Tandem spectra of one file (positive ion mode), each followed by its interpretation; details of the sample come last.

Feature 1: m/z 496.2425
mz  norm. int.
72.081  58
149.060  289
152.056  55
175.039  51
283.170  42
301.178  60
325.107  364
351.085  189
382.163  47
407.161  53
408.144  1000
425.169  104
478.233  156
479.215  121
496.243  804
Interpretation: Assigned ions: 408.144 C23H22NO6+, 325.107 C19H17O5+. C27H34N3O6+; most likely C27H33N3O6 as [M+H]+. No structure assigned. Eluted at 3.4 min.
Possible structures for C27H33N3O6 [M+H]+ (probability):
COc1ccc2cc1Oc1cc(cc(OC)c1O)C=CC(=O)NCCCCNCCCNC(=O)C=C2 7%
COc1cc2ccc1Oc1cc(cc(OC)c1O)C=CC(=O)NCCCCNCCCNC(=O)C=C2 (in silico) 5%
COc1c2ccc(c1OC)Oc1cc(ccc1O)C=CC(=O)NCCCNCCCCNC(=O)C=C2 4%
something else 84%

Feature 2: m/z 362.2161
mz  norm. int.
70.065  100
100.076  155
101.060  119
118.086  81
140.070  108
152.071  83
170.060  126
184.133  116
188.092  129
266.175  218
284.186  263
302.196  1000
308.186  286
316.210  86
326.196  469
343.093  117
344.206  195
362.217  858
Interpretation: Main product ions: 326.196 C17H28NO5+, 302.196 C15H28NO5+. C17H32NO7+; most likely C17H31NO7 as [M+H]+. No structure assigned. Eluted at 3.1 min.

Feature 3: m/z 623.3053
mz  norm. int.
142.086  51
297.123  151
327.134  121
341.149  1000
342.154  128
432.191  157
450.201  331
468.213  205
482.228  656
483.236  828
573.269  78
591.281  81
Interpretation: Fragment formulas: 482.228 C26H32N3O6+, 450.201 C25H28N3O5+, 341.149 C19H21N2O4+. C33H43N4O8+; most likely C33H42N4O8 as [M+H]+. No structure assigned. Eluted at 3.4 min.

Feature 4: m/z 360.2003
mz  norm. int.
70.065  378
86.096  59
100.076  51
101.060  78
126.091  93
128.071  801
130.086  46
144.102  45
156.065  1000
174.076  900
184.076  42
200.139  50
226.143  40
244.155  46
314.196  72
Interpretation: Main product ions: 174.076 C7H12NO4+, 156.065 C7H10NO3+, 128.071 C6H10NO2+. C17H30NO7+; most likely C17H29NO7 as [M+H]+. No structure assigned. Eluted at 3.2 min.

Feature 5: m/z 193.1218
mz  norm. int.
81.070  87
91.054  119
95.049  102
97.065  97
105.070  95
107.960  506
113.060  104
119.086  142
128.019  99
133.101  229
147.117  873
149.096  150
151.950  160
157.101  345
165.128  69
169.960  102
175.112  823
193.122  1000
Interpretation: Main product ions: 175.112 C12H15O+, 147.117 C11H15+. Ion formula C12H17O2+; adduct and structure open. Eluted at 3.7 min.

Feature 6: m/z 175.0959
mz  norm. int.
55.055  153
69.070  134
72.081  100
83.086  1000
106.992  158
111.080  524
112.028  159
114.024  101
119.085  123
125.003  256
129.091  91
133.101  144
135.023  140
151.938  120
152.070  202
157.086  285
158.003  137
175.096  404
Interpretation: Assigned ions: 157.086 C8H13O3+, 111.080 C7H11O+, 83.086 C6H11+. C8H15O4+; most likely C8H14O4 as [M+H]+. No structure assigned. Eluted at 3.5 min.
Possible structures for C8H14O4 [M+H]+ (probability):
Suberic acid, O=C(O)CCCCCCC(=O)O 28%
something else 72%

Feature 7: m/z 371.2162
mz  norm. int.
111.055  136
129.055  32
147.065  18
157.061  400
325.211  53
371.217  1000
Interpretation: Main product ions: 325.211 C17H29N2O4+, 157.061 C6H9N2O3+, 111.055 C5H7N2O+. Ion formula C18H31N2O6+; adduct and structure open. Eluted at 3.3 min.

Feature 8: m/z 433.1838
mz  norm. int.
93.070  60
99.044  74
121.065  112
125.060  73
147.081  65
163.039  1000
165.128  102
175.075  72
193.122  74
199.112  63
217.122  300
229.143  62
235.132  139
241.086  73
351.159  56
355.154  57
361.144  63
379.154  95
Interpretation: Main product ions: 379.154 C23H23O5+, 235.132 C14H19O3+, 217.122 C14H17O2+, 165.128 C11H17O+, 163.039 C9H7O3+, 121.065 C8H9O+. C23H29O8+; most likely C23H28O8 as [M+H]+. No structure assigned. Eluted at 3.7 min.

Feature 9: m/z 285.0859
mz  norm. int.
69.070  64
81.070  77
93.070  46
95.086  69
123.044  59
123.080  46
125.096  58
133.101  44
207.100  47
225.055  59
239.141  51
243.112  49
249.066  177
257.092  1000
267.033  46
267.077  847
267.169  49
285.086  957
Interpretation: Fragment formulas: 267.077 C15H11N2O3+, 257.092 C14H13N2O3+, 249.066 C15H9N2O2+, 225.055 C14H9O3+. C15H13N2O4+; most likely C15H12N2O4 as [M+H]+. No structure assigned. Eluted at 3.3 min.
Possible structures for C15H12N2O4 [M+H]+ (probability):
1-(2-carboxyethyl)-3-carboxy-beta-carboline, O=C(O)CCc1nc(C(=O)O)cc2c1[nH]c1ccccc12 48%
something else 52%

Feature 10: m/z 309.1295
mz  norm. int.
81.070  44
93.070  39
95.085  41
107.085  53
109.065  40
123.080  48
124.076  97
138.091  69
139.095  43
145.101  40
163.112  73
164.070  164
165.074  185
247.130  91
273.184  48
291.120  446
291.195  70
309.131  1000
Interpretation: Fragments: 291.120 C14H20NaO5+, 247.130 C13H20NaO3+, 163.112 C11H15O+, 107.085 C8H11+. C14H22NaO6+; most likely C14H22O6 as [M+Na]+. No structure assigned. Eluted at 3.6 min.

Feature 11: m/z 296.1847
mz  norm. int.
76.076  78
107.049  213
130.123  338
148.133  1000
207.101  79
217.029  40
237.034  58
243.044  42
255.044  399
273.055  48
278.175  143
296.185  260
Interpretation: Assigned ions: 148.133 C7H18NO2+, 130.123 C7H16NO+, 107.049 C7H7O+. C16H26NO4+; most likely C16H25NO4 as [M+H]+. No structure assigned. Eluted at 3.2 min.

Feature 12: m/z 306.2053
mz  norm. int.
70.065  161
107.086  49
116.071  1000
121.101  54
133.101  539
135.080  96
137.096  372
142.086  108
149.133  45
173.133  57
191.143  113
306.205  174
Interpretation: Main product ions: 137.096 C9H13O+, 133.101 C10H13+, 116.071 C5H10NO2+, 70.065 C4H8N+. Ion formula C18H28NO3+; adduct and structure open. Eluted at 3.4 min.

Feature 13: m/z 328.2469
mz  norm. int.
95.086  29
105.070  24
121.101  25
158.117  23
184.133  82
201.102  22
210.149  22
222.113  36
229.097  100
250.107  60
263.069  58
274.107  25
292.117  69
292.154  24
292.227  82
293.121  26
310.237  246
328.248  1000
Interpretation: Assigned ions: 310.237 C18H32NO3+, 292.227 C18H30NO2+. Ion formula C18H34NO4+; adduct and structure open. Eluted at 3.4 min.

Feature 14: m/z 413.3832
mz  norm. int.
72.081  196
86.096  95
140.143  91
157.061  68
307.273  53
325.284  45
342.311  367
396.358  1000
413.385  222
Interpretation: Assigned ions: 396.358 C23H46N3O2+, 342.311 C19H40N3O2+, 86.096 C5H12N+, 72.081 C4H10N+. Ion formula probably C23H49N4O2+. Eluted at 3.6 min.

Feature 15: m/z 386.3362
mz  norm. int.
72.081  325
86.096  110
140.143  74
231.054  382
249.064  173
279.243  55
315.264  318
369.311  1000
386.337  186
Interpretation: Assigned ions: 369.311 C21H41N2O3+, 315.264 C17H35N2O3+, 72.081 C4H10N+. C21H44N3O3+; most likely C21H43N3O3 as [M+H]+. No structure assigned. Eluted at 3.5 min.
Possible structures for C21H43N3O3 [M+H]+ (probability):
NCCCCNCCCCCNC(=O)CCCCCCCCCCC(=O)O (in silico) 16%
something else 84%

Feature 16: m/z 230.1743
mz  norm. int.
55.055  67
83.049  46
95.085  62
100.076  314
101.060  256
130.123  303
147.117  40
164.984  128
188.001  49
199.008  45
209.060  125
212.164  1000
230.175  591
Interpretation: Fragment formulas: 212.164 C12H22NO2+, 130.123 C7H16NO+, 101.060 C5H9O2+, 100.076 C5H10NO+. Ion formula C12H24NO3+; adduct and structure open. Eluted at 3.4 min.

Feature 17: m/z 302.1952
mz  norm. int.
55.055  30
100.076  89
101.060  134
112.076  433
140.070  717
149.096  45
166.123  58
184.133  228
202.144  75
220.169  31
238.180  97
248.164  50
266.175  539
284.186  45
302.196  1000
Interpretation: Main product ions: 266.175 C15H24NO3+, 238.180 C14H24NO2+, 184.133 C10H18NO2+, 140.070 C7H10NO2+, 112.076 C6H10NO+, 101.060 C5H9O2+. Ion formula C15H28NO5+; adduct and structure open. Eluted at 3.1 min.

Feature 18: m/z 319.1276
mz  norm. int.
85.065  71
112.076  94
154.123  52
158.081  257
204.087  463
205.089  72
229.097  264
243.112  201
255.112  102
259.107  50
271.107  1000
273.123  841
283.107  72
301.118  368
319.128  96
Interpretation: Main product ions: 301.118 C16H17N2O4+, 273.123 C15H17N2O3+, 271.107 C15H15N2O3+, 229.097 C13H13N2O2+, 204.087 C8H14NO5+, 158.081 C7H12NO3+. Ion formula probably C16H19N2O5+. Eluted at 3.2 min.

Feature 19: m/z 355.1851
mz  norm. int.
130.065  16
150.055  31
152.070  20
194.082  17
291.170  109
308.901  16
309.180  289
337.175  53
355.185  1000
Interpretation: Fragment formulas: 337.175 C17H25N2O5+, 309.180 C16H25N2O4+, 291.170 C16H23N2O3+. C17H27N2O6+; most likely C17H26N2O6 as [M+H]+. No structure assigned. Eluted at 3.2 min.

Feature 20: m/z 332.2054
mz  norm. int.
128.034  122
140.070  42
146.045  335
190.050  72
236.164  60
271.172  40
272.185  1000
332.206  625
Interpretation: Assigned ions: 272.185 C14H26NO4+, 236.164 C14H22NO2+, 146.045 C5H8NO4+, 128.034 C5H6NO3+. C16H30NO6+; most likely C16H29NO6 as [M+H]+. No structure assigned. Eluted at 3.2 min.

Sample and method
Source: Equus quagga boehmi
MS platform: Q Exactive
This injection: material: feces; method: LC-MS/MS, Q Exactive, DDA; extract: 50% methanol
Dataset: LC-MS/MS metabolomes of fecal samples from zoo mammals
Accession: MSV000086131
